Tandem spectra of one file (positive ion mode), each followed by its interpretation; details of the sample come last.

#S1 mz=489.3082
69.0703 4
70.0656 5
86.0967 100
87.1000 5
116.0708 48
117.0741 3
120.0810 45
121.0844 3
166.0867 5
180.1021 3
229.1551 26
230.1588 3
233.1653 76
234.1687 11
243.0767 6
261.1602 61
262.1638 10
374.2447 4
Ion C26H41N4O5+, likely [M+H]+ of C26H40N4O5; structure open. Estimated probability 0.98. Elutes at 182 s.
Assigned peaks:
  m/z 69.0703 C5H9+
  m/z 70.0656 C4H8N+
  m/z 86.0967 C5H12N+
  m/z 116.0708 C5H10NO2+
  m/z 120.0810 C8H10N+
  m/z 166.0867 C9H12NO2+
  m/z 229.1551 C11H21N2O3+
  m/z 233.1653 C14H21N2O+
  m/z 243.0767 C13H11N2O3+
  m/z 261.1602 C15H21N2O2+
  m/z 374.2447 C21H32N3O3+ loss of C5H9NO2
Possible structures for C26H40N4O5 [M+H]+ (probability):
  CCC(C)C(N)C(=O)NC(Cc1ccccc1)C(=O)NC(C(=O)N1CCCC1C(=O)O)C(C)CC (in silico), p=0.09
  CCC(C)C(N)C(=O)NC(Cc1ccccc1)C(=O)NC(CC(C)C)C(=O)N1CCCC1C(=O)O (in silico), p=0.03
  CCC(C)C(NC(=O)C(Cc1ccccc1)NC(=O)C(N)CC(C)C)C(=O)N1CCCC1C(=O)O (in silico), p=0.03
  none of these, p=0.85

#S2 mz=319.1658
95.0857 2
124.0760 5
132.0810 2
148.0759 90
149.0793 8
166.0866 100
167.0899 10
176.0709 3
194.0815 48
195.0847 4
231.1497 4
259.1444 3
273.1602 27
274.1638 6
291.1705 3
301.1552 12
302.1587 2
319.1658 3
Ion C17H23N2O4+, likely [M+H]+ of C17H22N2O4; structure open. Estimated probability 0.96. Elutes at 184 s.
Assigned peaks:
  m/z 124.0760 C7H10NO+ loss of C10H13NO3
  m/z 148.0759 C9H10NO+ loss of C8H13NO3
  m/z 166.0866 C9H12NO2+ loss of C8H11NO2
  m/z 194.0815 C10H12NO3+ loss of C7H11NO
  m/z 231.1497 C14H19N2O+ loss of C3H4O3
  m/z 273.1602 C16H21N2O2+ loss of CH2O2
  m/z 301.1552 C17H21N2O3+ loss of H2O
  m/z 319.1658 C17H23N2O4+ precursor

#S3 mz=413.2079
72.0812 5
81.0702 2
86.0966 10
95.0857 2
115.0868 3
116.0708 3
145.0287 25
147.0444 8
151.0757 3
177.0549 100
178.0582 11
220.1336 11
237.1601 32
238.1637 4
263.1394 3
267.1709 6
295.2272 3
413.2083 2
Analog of Diferuloyl putrescine (COc1cc(C=CC(=O)NCCCCNC(=O)C=Cc2ccc(O)c(OC)c2)ccc1O); mass difference -27.9949, -CO. Ion C23H29N2O5+, neutral C23H28N2O5. The formula is firmer than the structure. Elutes at 184 s.
Assigned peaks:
  m/z 115.0868 C5H11N2O+
  m/z 145.0287 C9H5O2+
  m/z 177.0549 C10H9O3+
  m/z 220.1336 C13H18NO2+ loss of C10H11NO3
  m/z 237.1601 C13H21N2O2+ loss of C10H8O3
  m/z 263.1394 C14H19N2O3+ loss of C9H10O2
  m/z 413.2083 C23H29N2O5+ precursor

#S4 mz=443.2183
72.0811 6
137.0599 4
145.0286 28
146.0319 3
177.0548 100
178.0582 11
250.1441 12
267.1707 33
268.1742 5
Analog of Diferuloyl putrescine (COc1cc(C=CC(=O)NCCCCNC(=O)C=Cc2ccc(O)c(OC)c2)ccc1O); mass difference +2.0157, +H2. So [M+H]+ of C24H30N2O6. Likely change: two more hydrogens (a reduced form). The formula is firmer than the structure. Elutes at 185 s.
Assigned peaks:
  m/z 145.0286 C9H5O2+
  m/z 177.0548 C10H9O3+
  m/z 250.1441 C14H20NO3+ loss of C10H11NO3
  m/z 267.1707 C14H23N2O3+ loss of C10H8O3

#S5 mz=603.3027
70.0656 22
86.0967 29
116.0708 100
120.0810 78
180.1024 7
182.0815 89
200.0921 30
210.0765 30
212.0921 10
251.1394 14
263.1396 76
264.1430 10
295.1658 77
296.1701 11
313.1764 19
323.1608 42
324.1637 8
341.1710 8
Ion C30H43N4O9+, likely [M+H]+ of C30H42N4O9; structure open. Class: Carboxylic acids and derivatives. Estimated probability 0.90. Elutes at 185 s.
Assigned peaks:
  m/z 70.0656 C4H8N+
  m/z 86.0967 C5H12N+
  m/z 116.0708 C5H10NO2+
  m/z 120.0810 C8H10N+
  m/z 180.1024 C10H14NO2+
  m/z 182.0815 C9H12NO3+
  m/z 200.0921 C9H14NO4+
  m/z 210.0765 C10H12NO4+
  m/z 212.0921 C10H14NO4+
  m/z 251.1394 C13H19N2O3+
  m/z 263.1396 C14H19N2O3+
  m/z 295.1658 C15H23N2O4+
  m/z 313.1764 C15H25N2O5+
  m/z 323.1608 C16H23N2O5+
  m/z 341.1710 C16H25N2O6+

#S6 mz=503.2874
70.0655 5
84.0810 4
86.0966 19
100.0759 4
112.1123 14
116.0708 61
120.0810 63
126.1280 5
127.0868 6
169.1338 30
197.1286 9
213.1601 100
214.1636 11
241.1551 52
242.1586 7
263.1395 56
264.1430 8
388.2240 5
Composition C26H39N4O6+; not identified further. Estimated probability 0.96. Elutes at 188 s.
Assigned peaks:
  m/z 70.0655 C4H8N+
  m/z 86.0966 C5H12N+
  m/z 112.1123 C7H14N+
  m/z 116.0708 C5H10NO2+
  m/z 120.0810 C8H10N+
  m/z 126.1280 C8H16N+
  m/z 127.0868 C6H11N2O+
  m/z 169.1338 C9H17N2O+
  m/z 197.1286 C10H17N2O2+
  m/z 213.1601 C11H21N2O2+
  m/z 241.1551 C12H21N2O3+
  m/z 263.1395 C14H19N2O3+
  m/z 388.2240 C21H30N3O4+ loss of C5H9NO2

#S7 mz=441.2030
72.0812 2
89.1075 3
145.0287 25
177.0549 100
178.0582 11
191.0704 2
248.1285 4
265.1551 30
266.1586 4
[M+H]+, C24H28N2O6, COc1cc(C=CC(=O)NCCCCNC(=O)C=Cc2ccc(O)c(OC)c2)ccc1O, Diferuloyl putrescine [level 2]. Belongs to Benzenoids / Phenols. Elutes at 189 s.
Assigned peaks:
  m/z 145.0287 C9H5O2+
  m/z 177.0549 C10H9O3+ feruloyl acylium
  m/z 248.1285 C14H18NO3+ loss of C10H11NO3
  m/z 265.1551 C14H21N2O3+ loss of C10H8O3

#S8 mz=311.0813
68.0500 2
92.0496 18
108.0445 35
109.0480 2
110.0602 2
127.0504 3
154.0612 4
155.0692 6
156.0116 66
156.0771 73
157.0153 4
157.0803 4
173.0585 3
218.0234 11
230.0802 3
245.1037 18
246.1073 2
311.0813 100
Level 2: Sulfadimethoxine | C12H14N4O4S | [M+H]+ | COc1cc(NS(=O)(=O)c2ccc(N)cc2)nc(OC)n1 The spectrum does not separate it from Sulfadoxine (COc1ncnc(NS(=O)(=O)c2ccc(N)cc2)c1OC). Elutes at 196 s.
Assigned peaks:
  m/z 92.0496 C6H6N+
  m/z 108.0445 C6H6NO+
  m/z 110.0602 C6H8NO+
  m/z 127.0504 C5H7N2O2+ loss of C7H8N2O2S
  m/z 154.0612 C6H8N3O2+ loss of C6H7NO2S
  m/z 156.0116 C6H6NO2S+ loss of C6H9N3O2
  m/z 156.0771 C6H10N3O2+ loss of C6H5NO2S
  m/z 218.0234 C6H8N3O4S+ loss of C6H7N
  m/z 245.1037 C12H13N4O2+ loss of H2O2S
  m/z 311.0813 C12H15N4O4S+ precursor

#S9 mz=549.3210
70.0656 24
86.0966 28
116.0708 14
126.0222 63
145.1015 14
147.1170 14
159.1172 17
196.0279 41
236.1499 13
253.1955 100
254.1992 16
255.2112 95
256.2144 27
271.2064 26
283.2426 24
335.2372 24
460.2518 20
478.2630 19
Ion C26H49N2O8S+, likely [M+NH4]+ of C26H45NO8S; structure open. Class: Steroids and steroid derivatives. Estimated probability 0.99. Elutes at 196 s.
Assigned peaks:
  m/z 70.0656 C4H8N+
  m/z 86.0966 C5H12N+
  m/z 116.0708 C5H10NO2+
  m/z 126.0222 C2H8NO3S+
  m/z 145.1015 C11H13+
  m/z 147.1170 C11H15+
  m/z 159.1172 C12H15+
  m/z 196.0279 C5H10NO5S+
  m/z 236.1499 C10H22NO5+
  m/z 253.1955 C19H25+
  m/z 255.2112 C19H27+
  m/z 271.2064 C19H27O+
  m/z 283.2426 C21H31+
  m/z 460.2518 C26H38NO4S+ loss of H11NO4
  m/z 478.2630 C26H40NO5S+ loss of H9NO3

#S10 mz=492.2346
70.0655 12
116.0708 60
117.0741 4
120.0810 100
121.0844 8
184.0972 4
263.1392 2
Composition C24H34N3O8+; not identified further. Class: Carboxylic acids and derivatives. Estimated probability 0.99. Elutes at 198 s.
Assigned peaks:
  m/z 70.0655 C4H8N+
  m/z 116.0708 C5H10NO2+
  m/z 120.0810 C8H10N+

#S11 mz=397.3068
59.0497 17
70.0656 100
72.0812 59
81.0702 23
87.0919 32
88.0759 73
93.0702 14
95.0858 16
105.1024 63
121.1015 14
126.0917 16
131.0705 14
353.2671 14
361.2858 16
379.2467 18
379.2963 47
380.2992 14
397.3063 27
Ion C22H41N2O4+, likely [M+H]+ of C22H40N2O4; structure open. Estimated probability 0.73. Elutes at 202 s.
Assigned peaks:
  m/z 59.0497 C3H7O+
  m/z 70.0656 C4H8N+
  m/z 72.0812 C4H10N+
  m/z 81.0702 C6H9+
  m/z 87.0919 C4H11N2+
  m/z 88.0759 C4H10NO+
  m/z 93.0702 C7H9+
  m/z 95.0858 C7H11+
  m/z 105.1024 C4H13N2O+
  m/z 121.1015 C9H13+
  m/z 126.0917 C7H12NO+
  m/z 131.0705 C6H11O3+
  m/z 361.2858 C22H37N2O2+ loss of 2 H2O
  m/z 379.2963 C22H39N2O3+ loss of H2O
  m/z 397.3063 C22H41N2O4+ precursor

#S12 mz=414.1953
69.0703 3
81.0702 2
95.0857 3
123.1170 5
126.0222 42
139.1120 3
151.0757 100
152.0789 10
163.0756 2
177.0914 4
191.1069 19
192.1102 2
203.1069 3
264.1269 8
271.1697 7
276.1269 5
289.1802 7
Ion C20H32NO6S+, likely [M+H]+ of C20H31NO6S; structure open. Class: Benzopyrans. Estimated probability 0.95. Elutes at 204 s.
Assigned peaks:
  m/z 123.1170 C9H15+
  m/z 126.0222 C2H8NO3S+
  m/z 151.0757 C9H11O2+
  m/z 177.0914 C11H13O2+
  m/z 191.1069 C12H15O2+
  m/z 264.1269 C11H22NO4S+ loss of C9H10O2
  m/z 271.1697 C18H23O2+ loss of C2H9NO4S
  m/z 276.1269 C12H22NO4S+ loss of C8H10O2
  m/z 289.1802 C18H25O3+ loss of C2H7NO3S
Possible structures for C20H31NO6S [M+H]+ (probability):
  Cc1c(O)cc2c(c1C)OC(C)(CCCC(C)C(=O)NCCS(=O)(=O)O)CC2 (in silico), p=0.23
  none of these, p=0.77

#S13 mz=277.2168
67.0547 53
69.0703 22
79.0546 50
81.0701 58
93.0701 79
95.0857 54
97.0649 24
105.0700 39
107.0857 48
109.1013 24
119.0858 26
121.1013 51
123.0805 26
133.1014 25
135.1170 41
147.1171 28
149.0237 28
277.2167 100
Composition C18H29O2+; not identified further. Estimated probability 1.00. Elutes at 206 s.
Assigned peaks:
  m/z 67.0547 C5H7+
  m/z 69.0703 C5H9+
  m/z 79.0546 C6H7+ loss of C12H22O2
  m/z 81.0701 C6H9+ loss of C12H20O2
  m/z 93.0701 C7H9+ loss of C11H20O2
  m/z 95.0857 C7H11+ loss of C11H18O2
  m/z 97.0649 C6H9O+ loss of C12H20O
  m/z 105.0700 C8H9+ loss of C10H20O2
  m/z 107.0857 C8H11+ loss of C10H18O2
  m/z 109.1013 C8H13+ loss of C10H16O2
  m/z 119.0858 C9H11+ loss of C9H18O2
  m/z 121.1013 C9H13+ loss of C9H16O2
  m/z 123.0805 C8H11O+ loss of C10H18O
  m/z 133.1014 C10H13+ loss of C8H16O2
  m/z 135.1170 C10H15+ loss of C8H14O2
  m/z 147.1171 C11H15+ loss of C7H14O2
  m/z 277.2167 C18H29O2+ precursor

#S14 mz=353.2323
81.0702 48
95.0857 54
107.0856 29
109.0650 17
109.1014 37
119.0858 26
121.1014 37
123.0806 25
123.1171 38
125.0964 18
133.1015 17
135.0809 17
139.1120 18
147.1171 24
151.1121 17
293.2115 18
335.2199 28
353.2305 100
No confident match or formula. Elutes at 206 s.

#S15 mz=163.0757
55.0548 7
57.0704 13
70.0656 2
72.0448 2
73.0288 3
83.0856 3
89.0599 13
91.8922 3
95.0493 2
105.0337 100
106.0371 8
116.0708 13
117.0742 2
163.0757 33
Composition C10H11O2+; not identified further. Estimated probability 1.00. Elutes at 207 s.
Assigned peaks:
  m/z 55.0548 C4H7+ loss of C6H4O2
  m/z 105.0337 C7H5O+ loss of C3H6O
  m/z 163.0757 C10H11O2+ precursor
Possible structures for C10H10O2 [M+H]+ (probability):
  Benzoylacetone, CC(=O)CC(=O)c1ccccc1, p=0.48
  Allyl benzoate, C=CCOC(=O)c1ccccc1, p=0.10
  none of these, p=0.42

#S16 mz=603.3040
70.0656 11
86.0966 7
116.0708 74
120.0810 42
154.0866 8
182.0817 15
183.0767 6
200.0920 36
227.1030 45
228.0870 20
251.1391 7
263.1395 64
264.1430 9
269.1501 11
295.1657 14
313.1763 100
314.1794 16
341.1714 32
Ion C30H43N4O9+, likely [M+H]+ of C30H42N4O9; structure open. Estimated probability 0.94. Elutes at 207 s.
Assigned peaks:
  m/z 70.0656 C4H8N+
  m/z 86.0966 C5H12N+
  m/z 116.0708 C5H10NO2+
  m/z 120.0810 C8H10N+
  m/z 154.0866 C8H12NO2+
  m/z 182.0817 C9H12NO3+
  m/z 183.0767 C8H11N2O3+
  m/z 200.0920 C9H14NO4+
  m/z 227.1030 C10H15N2O4+
  m/z 228.0870 C10H14NO5+
  m/z 251.1391 C13H19N2O3+
  m/z 263.1395 C14H19N2O3+
  m/z 269.1501 C13H21N2O4+
  m/z 295.1657 C15H23N2O4+
  m/z 313.1763 C15H25N2O5+
  m/z 341.1714 C16H25N2O6+

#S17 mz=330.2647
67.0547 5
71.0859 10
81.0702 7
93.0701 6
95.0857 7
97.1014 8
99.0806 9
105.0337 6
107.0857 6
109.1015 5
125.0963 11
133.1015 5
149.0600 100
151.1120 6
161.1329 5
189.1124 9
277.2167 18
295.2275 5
Composition C18H36NO4+; not identified further. Estimated probability 0.99. Elutes at 207 s.
Assigned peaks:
  m/z 67.0547 C5H7+
  m/z 71.0859 C5H11+
  m/z 81.0702 C6H9+
  m/z 93.0701 C7H9+
  m/z 95.0857 C7H11+
  m/z 97.1014 C7H13+
  m/z 99.0806 C6H11O+
  m/z 105.0337 C7H5O+
  m/z 107.0857 C8H11+
  m/z 109.1015 C8H13+
  m/z 125.0963 C8H13O+
  m/z 133.1015 C10H13+ loss of C8H23NO4
  m/z 149.0600 C9H9O2+ loss of C9H27NO2
  m/z 151.1120 C10H15O+ loss of C8H21NO3
  m/z 161.1329 C12H17+ loss of C6H19NO4
  m/z 189.1124 C9H17O4+ loss of C9H19N
  m/z 277.2167 C18H29O2+ loss of 2 H2O + NH3
  m/z 295.2275 C18H31O3+ loss of H2O + NH3

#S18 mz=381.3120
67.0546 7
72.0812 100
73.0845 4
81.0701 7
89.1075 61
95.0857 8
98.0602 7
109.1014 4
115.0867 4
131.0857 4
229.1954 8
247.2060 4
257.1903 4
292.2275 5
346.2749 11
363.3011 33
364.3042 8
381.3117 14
Ion C22H41N2O3+, likely [M+H]+ of C22H40N2O3; structure open. Estimated probability 0.82. Elutes at 209 s.
Assigned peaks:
  m/z 67.0546 C5H7+
  m/z 72.0812 C4H10N+
  m/z 81.0701 C6H9+
  m/z 89.1075 C4H13N2+
  m/z 95.0857 C7H11+
  m/z 98.0602 C5H8NO+
  m/z 109.1014 C8H13+
  m/z 115.0867 C5H11N2O+
  m/z 131.0857 C10H11+
  m/z 292.2275 C18H30NO2+ loss of C4H11NO
  m/z 346.2749 C22H36NO2+ loss of H2O + NH3
  m/z 363.3011 C22H39N2O2+ loss of H2O
  m/z 381.3117 C22H41N2O3+ precursor
Possible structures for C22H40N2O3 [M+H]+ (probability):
  CCCCCC(O)C=CC1CCC(=O)C1CCCCC(=O)NCCCCN (in silico), p=0.11
  none of these, p=0.89

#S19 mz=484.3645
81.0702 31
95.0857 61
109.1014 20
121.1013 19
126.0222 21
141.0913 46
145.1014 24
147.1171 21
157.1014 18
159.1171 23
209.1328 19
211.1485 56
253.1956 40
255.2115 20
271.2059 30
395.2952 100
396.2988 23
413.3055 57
Composition C27H50NO6+; not identified further. Class: Steroids and steroid derivatives. Estimated probability 0.98. Elutes at 209 s.
Assigned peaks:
  m/z 81.0702 C6H9+
  m/z 95.0857 C7H11+
  m/z 109.1014 C8H13+
  m/z 121.1013 C9H13+
  m/z 141.0913 C8H13O2+
  m/z 145.1014 C11H13+
  m/z 147.1171 C11H15+
  m/z 157.1014 C12H13+
  m/z 159.1171 C12H15+
  m/z 209.1328 C16H17+
  m/z 211.1485 C16H19+
  m/z 253.1956 C19H25+
  m/z 255.2115 C19H27+
  m/z 395.2952 C27H39O2+ loss of H11NO4
  m/z 413.3055 C27H41O3+ loss of H9NO3

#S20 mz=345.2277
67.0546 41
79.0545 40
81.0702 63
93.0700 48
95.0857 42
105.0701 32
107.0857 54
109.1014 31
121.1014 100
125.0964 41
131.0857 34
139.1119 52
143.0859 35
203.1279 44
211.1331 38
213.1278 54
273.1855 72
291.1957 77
Ion C18H33O6+, likely [M+H]+ of C18H32O6; structure open. Estimated probability 0.95. Elutes at 210 s.
Assigned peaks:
  m/z 67.0546 C5H7+
  m/z 79.0545 C6H7+
  m/z 81.0702 C6H9+
  m/z 93.0700 C7H9+
  m/z 95.0857 C7H11+
  m/z 105.0701 C8H9+
  m/z 107.0857 C8H11+
  m/z 109.1014 C8H13+
  m/z 121.1014 C9H13+
  m/z 125.0964 C8H13O+
  m/z 131.0857 C10H11+
  m/z 139.1119 C9H15O+
  m/z 143.0859 C11H11+
  m/z 203.1279 C10H19O4+ loss of C8H14O2
  m/z 211.1331 C12H19O3+ loss of C6H14O3
  m/z 213.1278 C15H17O+ loss of C3H16O5
  m/z 273.1855 C18H25O2+ loss of H8O4
  m/z 291.1957 C18H27O3+ loss of 3 H2O
Possible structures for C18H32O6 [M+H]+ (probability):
  delta14-9-PhytoF, CCC(O)C=CC(O)C1CC(O)C(CCCCCCCC(=O)O)O1, p=0.13
  FA 18:2+4O, CCC(O)C1CC(O)C(C=CC(O)CCCCCCCC(=O)O)O1, p=0.08
  delta10-13-PhytoF, CCC1OC(C(O)C=CC(O)CCCCCCCC(=O)O)CC1O, p=0.06
  delta14-10-PhytoF, CCC(O)C=CC1OC(C(O)CCCCCCCC(=O)O)CC1O, p=0.04
  none of these, p=0.69

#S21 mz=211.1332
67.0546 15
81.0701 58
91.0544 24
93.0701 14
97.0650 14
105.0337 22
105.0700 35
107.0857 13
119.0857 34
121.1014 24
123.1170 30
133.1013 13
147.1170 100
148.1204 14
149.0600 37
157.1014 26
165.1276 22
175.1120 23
Composition C12H19O3+; not identified further. Estimated probability 1.00. Elutes at 211 s.
Assigned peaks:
  m/z 67.0546 C5H7+ loss of C7H12O3
  m/z 81.0701 C6H9+ loss of C6H10O3
  m/z 91.0544 C7H7+ loss of C5H12O3
  m/z 93.0701 C7H9+ loss of C5H10O3
  m/z 97.0650 C6H9O+ loss of C6H10O2
  m/z 105.0337 C7H5O+ loss of C5H14O2
  m/z 105.0700 C8H9+ loss of C4H10O3
  m/z 107.0857 C8H11+ loss of C4H8O3
  m/z 119.0857 C9H11+ loss of C3H8O3
  m/z 121.1014 C9H13+ loss of C3H6O3
  m/z 123.1170 C9H15+ loss of C3H4O3
  m/z 133.1013 C10H13+ loss of C2H6O3
  m/z 147.1170 C11H15+ loss of CH2O2 + H2O
  m/z 149.0600 C9H9O2+ loss of C3H10O
  m/z 157.1014 C12H13+ loss of 3 H2O
  m/z 165.1276 C11H17O+ loss of CH2O2
  m/z 175.1120 C12H15O+ loss of 2 H2O

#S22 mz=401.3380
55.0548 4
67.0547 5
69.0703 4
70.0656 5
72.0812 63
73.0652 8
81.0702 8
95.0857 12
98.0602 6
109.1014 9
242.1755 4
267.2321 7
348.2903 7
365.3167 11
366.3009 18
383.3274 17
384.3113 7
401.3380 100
Ion C22H45N2O4+, likely [M+H]+ of C22H44N2O4; structure open. Estimated probability 0.97. Elutes at 212 s.
Assigned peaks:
  m/z 55.0548 C4H7+
  m/z 67.0547 C5H7+
  m/z 69.0703 C5H9+
  m/z 70.0656 C4H8N+
  m/z 72.0812 C4H10N+
  m/z 73.0652 C4H9O+
  m/z 81.0702 C6H9+
  m/z 95.0857 C7H11+
  m/z 98.0602 C5H8NO+
  m/z 109.1014 C8H13+
  m/z 242.1755 C13H24NO3+ loss of C9H21NO
  m/z 267.2321 C17H31O2+ loss of C5H14N2O2
  m/z 348.2903 C22H38NO2+ loss of 2 H2O + NH3
  m/z 365.3167 C22H41N2O2+ loss of 2 H2O
  m/z 366.3009 C22H40NO3+ loss of H2O + NH3
  m/z 383.3274 C22H43N2O3+ loss of H2O
  m/z 384.3113 C22H42NO4+ loss of NH3
  m/z 401.3380 C22H45N2O4+ precursor

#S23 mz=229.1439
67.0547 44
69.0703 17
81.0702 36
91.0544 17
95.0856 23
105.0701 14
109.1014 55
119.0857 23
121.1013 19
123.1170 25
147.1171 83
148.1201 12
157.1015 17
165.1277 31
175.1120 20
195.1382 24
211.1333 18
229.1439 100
Composition C12H21O4+; not identified further. Estimated probability 1.00. Elutes at 212 s.
Assigned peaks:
  m/z 67.0547 C5H7+ loss of C7H14O4
  m/z 69.0703 C5H9+ loss of C7H12O4
  m/z 81.0702 C6H9+ loss of C6H12O4
  m/z 91.0544 C7H7+ loss of C5H14O4
  m/z 95.0856 C7H11+ loss of C5H10O4
  m/z 105.0701 C8H9+ loss of C4H12O4
  m/z 109.1014 C8H13+ loss of C4H8O4
  m/z 119.0857 C9H11+ loss of C3H10O4
  m/z 121.1013 C9H13+ loss of C3H8O4
  m/z 123.1170 C9H15+ loss of C3H6O4
  m/z 147.1171 C11H15+ loss of CH6O4
  m/z 157.1015 C12H13+ loss of H8O4
  m/z 165.1277 C11H17O+ loss of CH2O2 + H2O
  m/z 175.1120 C12H15O+ loss of 3 H2O
  m/z 211.1333 C12H19O3+ loss of H2O
  m/z 229.1439 C12H21O4+ precursor

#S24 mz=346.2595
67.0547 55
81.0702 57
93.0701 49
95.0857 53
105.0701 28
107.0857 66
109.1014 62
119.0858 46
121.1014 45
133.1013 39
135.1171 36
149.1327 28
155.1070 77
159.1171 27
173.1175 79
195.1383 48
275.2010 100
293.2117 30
Ion C18H36NO5+, likely [M+NH4]+ of C18H32O5; structure open. Class: Fatty Acyls. Estimated probability 0.98. Elutes at 213 s.
Assigned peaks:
  m/z 67.0547 C5H7+
  m/z 81.0702 C6H9+
  m/z 93.0701 C7H9+
  m/z 95.0857 C7H11+
  m/z 105.0701 C8H9+
  m/z 107.0857 C8H11+
  m/z 109.1014 C8H13+
  m/z 119.0858 C9H11+
  m/z 121.1014 C9H13+
  m/z 133.1013 C10H13+
  m/z 135.1171 C10H15+
  m/z 149.1327 C11H17+ loss of C7H19NO5
  m/z 155.1070 C9H15O2+ loss of C9H21NO3
  m/z 159.1171 C12H15+ loss of C6H21NO5
  m/z 173.1175 C9H17O3+ loss of C9H19NO2
  m/z 275.2010 C18H27O2+ loss of H9NO3
  m/z 293.2117 C18H29O3+ loss of 2 H2O + NH3

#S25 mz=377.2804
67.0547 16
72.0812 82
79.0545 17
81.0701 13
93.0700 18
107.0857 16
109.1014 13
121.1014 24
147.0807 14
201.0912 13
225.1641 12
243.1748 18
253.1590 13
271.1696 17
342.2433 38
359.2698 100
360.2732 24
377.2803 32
Composition C22H37N2O3+; not identified further. Estimated probability 0.99. Elutes at 216 s.
Assigned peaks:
  m/z 67.0547 C5H7+
  m/z 72.0812 C4H10N+
  m/z 79.0545 C6H7+
  m/z 81.0701 C6H9+
  m/z 93.0700 C7H9+
  m/z 107.0857 C8H11+
  m/z 109.1014 C8H13+
  m/z 121.1014 C9H13+
  m/z 147.0807 C10H11O+
  m/z 201.0912 C13H13O2+ loss of C9H24N2O
  m/z 243.1748 C17H23O+ loss of C5H14N2O2
  m/z 342.2433 C22H32NO2+ loss of H2O + NH3
  m/z 359.2698 C22H35N2O2+ loss of H2O
  m/z 377.2803 C22H37N2O3+ precursor

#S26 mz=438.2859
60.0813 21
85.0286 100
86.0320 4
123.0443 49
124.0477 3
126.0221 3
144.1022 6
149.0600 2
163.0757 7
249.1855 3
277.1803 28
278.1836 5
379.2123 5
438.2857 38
Lipid: CAR 17:4;O2 (C24H39NO6, [M+H]+). Elutes at 216 s.
Assigned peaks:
  m/z 60.0813 C3H10N+
  m/z 85.0286 C4H5O2+
  m/z 123.0443 C7H7O2+
  m/z 144.1022 C7H14NO2+
  m/z 163.0757 C10H11O2+
  m/z 277.1803 C17H25O3+ loss of C7H15NO3
  m/z 379.2123 C21H31O6+ loss of C3H9N
  m/z 438.2857 C24H40NO6+ precursor

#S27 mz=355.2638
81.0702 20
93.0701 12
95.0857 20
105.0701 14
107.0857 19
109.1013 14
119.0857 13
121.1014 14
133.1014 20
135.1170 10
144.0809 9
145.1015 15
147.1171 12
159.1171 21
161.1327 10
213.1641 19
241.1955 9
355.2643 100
Composition C24H35O2+; not identified further. Class: Steroids and steroid derivatives. Possibly formed in the source. Estimated probability 1.00. Elutes at 219 s.
Assigned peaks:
  m/z 81.0702 C6H9+
  m/z 93.0701 C7H9+
  m/z 95.0857 C7H11+
  m/z 105.0701 C8H9+
  m/z 107.0857 C8H11+
  m/z 109.1013 C8H13+
  m/z 119.0857 C9H11+
  m/z 121.1014 C9H13+
  m/z 133.1014 C10H13+
  m/z 135.1170 C10H15+
  m/z 145.1015 C11H13+
  m/z 147.1171 C11H15+
  m/z 159.1171 C12H15+ loss of C12H20O2
  m/z 161.1327 C12H17+ loss of C12H18O2
  m/z 213.1641 C16H21+ loss of C8H14O2
  m/z 241.1955 C18H25+ loss of C6H10O2
  m/z 355.2643 C24H35O2+ precursor

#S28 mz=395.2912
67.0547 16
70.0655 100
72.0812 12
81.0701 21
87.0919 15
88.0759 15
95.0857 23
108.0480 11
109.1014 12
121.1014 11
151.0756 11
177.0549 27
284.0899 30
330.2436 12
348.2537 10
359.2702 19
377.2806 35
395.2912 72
Ion formula probably C22H39N2O4+. Estimated probability 0.78. Elutes at 219 s.
Assigned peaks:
  m/z 67.0547 C5H7+
  m/z 70.0655 C4H8N+
  m/z 72.0812 C4H10N+
  m/z 81.0701 C6H9+
  m/z 87.0919 C4H11N2+
  m/z 88.0759 C4H10NO+
  m/z 95.0857 C7H11+
  m/z 109.1014 C8H13+
  m/z 121.1014 C9H13+
  m/z 151.0756 C9H11O2+
  m/z 177.0549 C10H9O3+
  m/z 330.2436 C21H32NO2+ loss of CH7NO2
  m/z 348.2537 C21H34NO3+ loss of CH5NO
  m/z 359.2702 C22H35N2O2+ loss of 2 H2O
  m/z 377.2806 C22H37N2O3+ loss of H2O
  m/z 395.2912 C22H39N2O4+ precursor

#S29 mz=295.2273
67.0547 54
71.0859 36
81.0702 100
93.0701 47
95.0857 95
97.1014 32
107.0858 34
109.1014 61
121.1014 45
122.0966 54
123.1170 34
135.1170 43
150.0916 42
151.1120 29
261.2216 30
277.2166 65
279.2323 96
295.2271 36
Composition C18H31O3+; not identified further. Estimated probability 1.00. Elutes at 219 s.
Assigned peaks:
  m/z 67.0547 C5H7+
  m/z 71.0859 C5H11+
  m/z 81.0702 C6H9+
  m/z 93.0701 C7H9+
  m/z 95.0857 C7H11+
  m/z 97.1014 C7H13+ loss of C11H18O3
  m/z 107.0858 C8H11+ loss of C10H20O3
  m/z 109.1014 C8H13+ loss of C10H18O3
  m/z 121.1014 C9H13+ loss of C9H18O3
  m/z 123.1170 C9H15+ loss of C9H16O3
  m/z 135.1170 C10H15+ loss of C8H16O3
  m/z 151.1120 C10H15O+ loss of C8H16O2
  m/z 277.2166 C18H29O2+ loss of H2O
  m/z 295.2271 C18H31O3+ precursor

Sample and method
Organism or sample type: Mus musculus
Acquired on: Q Exactive
Study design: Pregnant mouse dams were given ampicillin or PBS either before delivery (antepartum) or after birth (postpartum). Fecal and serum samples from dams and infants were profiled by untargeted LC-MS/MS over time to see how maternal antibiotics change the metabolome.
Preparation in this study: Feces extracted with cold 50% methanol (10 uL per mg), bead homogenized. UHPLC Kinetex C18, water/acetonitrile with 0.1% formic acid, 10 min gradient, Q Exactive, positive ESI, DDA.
Material: feces
Method: C18 positive mode DDA Q Exactive
Title: Maternal Infant Mouse Antibiotics
Accession: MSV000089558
